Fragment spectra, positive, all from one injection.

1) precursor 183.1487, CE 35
strong (>30%): 58.065 [C3H8N+] 96.080 [C6H10N+ (loss of C4H9NO)] 183.148 [C10H19N2O+ precursor]
medium (5-30%): 59.073 60.080 [C3H10N+] 72.937 113.963 124.075 [C7H10NO+ (loss of C3H9N)]
weak (<5%): 81.069 [C6H9+]
Call: The ion is C10H19N2O+. Estimated probability 0.99. Elutes at 6.9 min.

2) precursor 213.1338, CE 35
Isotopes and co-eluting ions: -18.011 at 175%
strong (>30%): 70.065 [C4H8N+]
medium (5-30%): 59.060 [C2H7N2+] 112.086 [C5H10N3+]
weak (<5%): 115.063 195.217
Call: The ion is C9H17N4O2+. Estimated probability 0.98. Elutes at 6.9 min.

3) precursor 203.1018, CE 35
strong (>30%): 86.060 [C4H8NO+]
medium (5-30%): 68.049 [C4H6N+] 203.102 [C8H15N2O4+ precursor]
Call: The ion is C8H15N2O4+. Likely class: Carboxylic acids and derivatives. Estimated probability 0.95. Elutes at 7.0 min.
Chance of each structure for C8H14N2O4 [M+H]+: Hydroxyprolyl-Alanine, CC(NC(=O)C1CC(O)CN1)C(=O)O, p=0.28; H-Ala-Hyp-OH, CC(N)C(=O)N1CC(O)CC1C(=O)O, p=0.06; something else, p=0.66

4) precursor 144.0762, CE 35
strong (>30%): 56.049 [C3H6N+ (loss of C2H4N2O2)] 74.060 [C3H8NO+ (loss of C2H2N2O)] 114.066 [C4H8N3O+ (loss of CH2O)] 144.076 [C5H10N3O2+ precursor]
medium (5-30%): 55.054 [C4H7+ (loss of CH3N3O2)] 72.044 [C3H6NO+ (loss of C2H4N2O)] 116.081 [C4H10N3O+ (loss of CO)] 116.971 126.066 [C5H8N3O+ (loss of H2O)]
Call: Ion C5H10N3O2+, likely [M+H]+ of C5H9N3O2; structure open. Estimated probability 0.89. Elutes at 7.0 min.

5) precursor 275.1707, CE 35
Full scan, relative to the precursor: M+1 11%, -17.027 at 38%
strong (>30%): 84.044 [C4H6NO+] 100.075 [C5H10NO+] 117.054 [C5H9O3+] 216.122 [C10H18NO4+ (loss of CH5N3)] 275.170 [C11H23N4O4+ precursor]
medium (5-30%): 85.028 [C4H5O2+] 138.090 [C8H12NO+] 142.097 [C6H12N3O+] 215.139 241.117
Call: Ion C11H23N4O4+, likely [M+H]+ of C11H22N4O4; structure open. Estimated probability 0.91. Elutes at 7.1 min.
Chance of each structure for C11H22N4O4 [M+H]+: COC(=O)CC(O)CNC(=O)CCCCN=C(N)N (in silico), p=0.15; something else, p=0.85

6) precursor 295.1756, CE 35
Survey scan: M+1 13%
strong (>30%): 70.065 [C4H8N+] 141.102 [C7H13N2O+] 226.118 [C10H16N3O3+ (loss of C4H7N)]
medium (5-30%): 125.977 127.086 [C6H11N2O+] 162.807 169.096 [C8H13N2O2+] 186.957 198.123 [C9H16N3O2+ (loss of C5H7NO)] 242.945
Call: Ion C14H23N4O3+, likely [M+H]+ of C14H22N4O3; structure open. Estimated probability 0.92. Elutes at 7.4 min.

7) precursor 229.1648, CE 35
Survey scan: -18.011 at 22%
strong (>30%): 70.065 [C4H8N+] 110.060 [C6H8NO+] 151.122 [C9H15N2+ (loss of CH6N2O2)] 152.106 [C9H14NO+ (loss of CH7N3O)] 194.128 [C10H16N3O+ (loss of H2O + NH3)] 211.155 [C10H19N4O+ (loss of H2O)]
medium (5-30%): 72.080 [C4H10N+] 110.096 [C7H12N+] 170.117 [C9H16NO2+ (loss of CH5N3)] 229.165 [C10H21N4O2+ precursor]
Call: The ion is C10H21N4O2+. Estimated probability 0.98. Elutes at 7.4 min.

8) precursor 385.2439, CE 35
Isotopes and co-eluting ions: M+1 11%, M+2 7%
strong (>30%): 70.065 [C4H8N+] 169.133 [C9H17N2O+] 197.128 [C10H17N2O2+]
medium (5-30%): 72.080 [C4H10N+] 124.982 136.900 254.148 [C12H20N3O3+] 324.325 377.158 385.244 [C18H33N4O5+ precursor]
Call: Ion C18H33N4O5+, likely [M+H]+ of C18H32N4O5; structure open. Likely class: Polypeptides. Estimated probability 0.95. Elutes at 7.5 min.

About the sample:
Sample origin: Homo sapiens
MS platform: Obitrap ID-X Tribrid
Material: tibial bone
Clinical group: deceased body donor
Time: 790 days post-mortem
Method: HILIC, positive ESI, metabolomics
Decomposition stage: Skeletonised
Title: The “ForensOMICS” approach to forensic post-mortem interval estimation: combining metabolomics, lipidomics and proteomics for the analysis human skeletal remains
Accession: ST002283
